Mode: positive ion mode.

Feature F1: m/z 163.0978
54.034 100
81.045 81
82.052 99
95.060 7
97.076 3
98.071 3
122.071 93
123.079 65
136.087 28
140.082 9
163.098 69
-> Ion formula C8H11N4+; adduct and structure open. Confidence 1.00. Elutes at 1.0 min.
Peaks: 54.034: C3H4N+; 81.045: C4H5N2+; 95.060: C5H7N2+; 122.071: C6H8N3+; 123.079: C6H9N3+•; 136.087: C7H10N3+; 163.098: C8H11N4+ precursor

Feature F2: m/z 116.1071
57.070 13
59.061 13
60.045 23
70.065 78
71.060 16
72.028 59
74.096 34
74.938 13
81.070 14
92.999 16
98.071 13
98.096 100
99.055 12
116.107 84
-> Ion formula C6H14NO+; adduct and structure open. Confidence 1.00. Elutes at 1.0 min.
Peaks: 57.070: C4H9+; 60.045: C2H6NO+; 70.065: C4H8N+; 74.096: C4H12N+; 81.070: C6H9+; 98.096: C6H12N+; 116.107: C6H14NO+ precursor

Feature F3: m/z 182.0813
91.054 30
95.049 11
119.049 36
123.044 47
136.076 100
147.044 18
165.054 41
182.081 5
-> Tyrosine, C9H11NO3, [M+H]+, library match (level 2). SMILES NC(Cc1ccc(O)cc1)C(=O)O. Class: Organic acids and derivatives / Carboxylic acids and derivatives. Elutes at 1.1 min.
Peaks: 91.054: C7H7+; 95.049: C6H7O+; 119.049: C8H7O+; 123.044: C7H7O2+; 136.076: C8H10NO+; 147.044: C9H7O2+; 165.054: C9H9O3+; 182.081: C9H12NO3+ precursor

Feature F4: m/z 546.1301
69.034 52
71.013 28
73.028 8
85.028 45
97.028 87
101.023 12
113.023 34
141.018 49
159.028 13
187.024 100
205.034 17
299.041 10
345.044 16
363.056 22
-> Ion formula probably C18H28NO18+. Class: Organooxygen compounds. Confidence 0.85. Elutes at 1.1 min.
Peaks: 69.034: C4H5O+; 71.013: C3H3O2+; 73.028: C3H5O2+; 85.028: C4H5O2+; 97.028: C5H5O2+; 101.023: C4H5O3+; 113.023: C5H5O3+; 141.018: C6H5O4+; 159.028: C6H7O5+; 187.024: C7H7O6+; 205.034: C7H9O7+; 299.041: C12H11O9+; 363.056: C13H15O12+

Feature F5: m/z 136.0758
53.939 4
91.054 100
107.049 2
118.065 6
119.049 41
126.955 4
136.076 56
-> Ion formula C8H10NO+; adduct and structure open. Possibly formed in the source. Confidence 1.00. Elutes at 1.1 min.
Peaks: 91.054: C7H7+; 118.065: C8H8N+; 119.049: C8H7O+; 136.076: C8H10NO+ precursor

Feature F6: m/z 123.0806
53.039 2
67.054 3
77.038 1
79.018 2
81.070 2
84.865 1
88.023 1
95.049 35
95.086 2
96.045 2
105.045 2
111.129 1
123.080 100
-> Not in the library, but it fragments like 2-Propylphenol (CCCc1ccccc1O) offset by -14.0157 = -CH2. Likely C8H10O, observed as [M+H]+. Probably one CH2 fewer (demethylated form or lower homolog); the site is not known. Treat the relationship as a lead only. Elutes at 1.1 min.
Peaks: 53.039: C4H5+; 67.054: C5H7+; 77.038: C6H5+; 81.070: C6H9+; 95.049: C6H7O+; 95.086: C7H11+; 123.080: C8H11O+ precursor

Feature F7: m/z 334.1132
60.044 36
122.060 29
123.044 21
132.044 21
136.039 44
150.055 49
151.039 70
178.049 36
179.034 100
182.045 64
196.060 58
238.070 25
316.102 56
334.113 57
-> Ion formula C13H20NO9+; adduct and structure open. Confidence 1.00. Elutes at 1.1 min.
Peaks: 60.044: C2H6NO+; 122.060: C7H8NO+; 123.044: C7H7O2+; 132.044: C8H6NO+; 136.039: C7H6NO2+; 150.055: C8H8NO2+; 151.039: C8H7O3+; 178.049: C9H8NO3+; 179.034: C9H7O4+; 182.045: C8H8NO4+; 196.060: C9H10NO4+; 238.070: C11H12NO5+; 316.102: C13H18NO8+; 334.113: C13H20NO9+ precursor

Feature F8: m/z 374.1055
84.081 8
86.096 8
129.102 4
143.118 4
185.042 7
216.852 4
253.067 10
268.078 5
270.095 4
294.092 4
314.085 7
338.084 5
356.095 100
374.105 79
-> Likely formula C13H21NO10 ([M+Na]+, ion C13H21NNaO10+). Class: Organooxygen compounds. Confidence 0.97. Elutes at 1.1 min.
Ranked candidates for C13H21NO10 [M+Na]+: N-Acetyl-9-O-acetylneuraminic acid, CC(=O)NC1C(O)CC(O)(C(=O)O)OC1C(O)C(O)COC(C)=O (30%); CC(=O)NC1C(O)CC(O)(C(=O)O)OC1C(O)C(O)C(O)C(C)=O (11%); CC(=O)NC1C(O)CC(O)(C(=O)O)OC1C(O)C(CO)OC(C)=O (8%); CC(=O)NC1C(C(O)C(O)CO)OC(O)(C(=O)O)CC1(O)C(C)=O (7%); CC(=O)N(C(C)=O)C1C(O)CC(O)(C(=O)O)OC1C(O)C(O)CO (7%); other (37%)
Peaks: 84.081: C5H10N+; 86.096: C5H12N+; 185.042: C6H10NaO5+; 268.078: C10H15NNaO6+; 314.085: C11H17NNaO8+; 356.095: C13H19NNaO9+; 374.105: C13H21NNaO10+ precursor

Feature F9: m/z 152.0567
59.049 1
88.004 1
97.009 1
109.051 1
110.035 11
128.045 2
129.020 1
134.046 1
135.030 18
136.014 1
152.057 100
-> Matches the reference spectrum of guanine. Formula C5H5N5O, ion [M+H]+, structure Nc1nc(O)c2[nH]cnc2n1. Compound class: Organoheterocyclic compounds / Imidazopyrimidines. Elutes at 1.1 min.
Peaks: 109.051: C4H5N4+; 110.035: C4H4N3O+; 134.046: C5H4N5+; 135.030: C5H3N4O+; 152.057: C5H6N5O+ precursor

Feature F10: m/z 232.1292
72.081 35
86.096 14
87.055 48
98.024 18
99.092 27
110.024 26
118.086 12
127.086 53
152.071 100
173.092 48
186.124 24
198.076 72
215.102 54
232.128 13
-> Likely formula C9H17N3O4 ([M+H]+, ion C9H18N3O4+). Class: Carboxylic acids and derivatives. Confidence 0.99. Elutes at 1.1 min.
Ranked candidates for C9H17N3O4 [M+H]+: Asn-Val, CC(C)C(NC(=O)C(N)CC(N)=O)C(=O)O (32%); other (68%)
Peaks: 72.081: C4H10N+; 86.096: C5H12N+; 87.055: C3H7N2O+; 98.024: C4H4NO2+; 99.092: C5H11N2+; 110.024: C5H4NO2+; 118.086: C5H12NO2+; 127.086: C6H11N2O+; 152.071: C8H10NO2+; 173.092: C7H13N2O3+; 186.124: C8H16N3O2+; 215.102: C9H15N2O4+; 232.128: C9H18N3O4+ precursor

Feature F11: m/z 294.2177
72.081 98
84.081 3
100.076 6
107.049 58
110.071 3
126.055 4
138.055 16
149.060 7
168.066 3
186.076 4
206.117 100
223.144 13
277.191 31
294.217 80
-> Ion formula C16H28N3O2+; adduct and structure open. Class: Phenols. Confidence 1.00. Elutes at 1.1 min.
Peaks: 72.081: C4H10N+; 100.076: C5H10NO+; 107.049: C7H7O+; 138.055: C7H8NO2+; 149.060: C9H9O2+; 206.117: C12H16NO2+; 223.144: C12H19N2O2+; 277.191: C16H25N2O2+; 294.217: C16H28N3O2+ precursor

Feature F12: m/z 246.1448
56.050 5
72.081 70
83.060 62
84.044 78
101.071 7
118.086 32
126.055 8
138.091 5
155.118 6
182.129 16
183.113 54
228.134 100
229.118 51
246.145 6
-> Likely formula C10H19N3O4 ([M+H]+, ion C10H20N3O4+). Class: Carboxylic acids and derivatives. Confidence 1.00. Elutes at 1.1 min.
Ranked candidates for C10H19N3O4 [M+H]+: Glutaminyl-Valine, CC(C)C(NC(=O)C(N)CCC(N)=O)C(=O)O (45%); other (55%)
Peaks: 56.050: C3H6N+; 72.081: C4H10N+; 83.060: C4H7N2+; 84.044: C4H6NO+; 101.071: C4H9N2O+; 118.086: C5H12NO2+; 126.055: C6H8NO2+; 138.091: C8H12NO+; 155.118: C8H15N2O+; 182.129: C9H16N3O+; 183.113: C9H15N2O2+; 228.134: C10H18N3O3+; 229.118: C10H17N2O4+; 246.145: C10H20N3O4+ precursor

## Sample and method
Species: Mus musculus
Instrument: Q Exactive
Title: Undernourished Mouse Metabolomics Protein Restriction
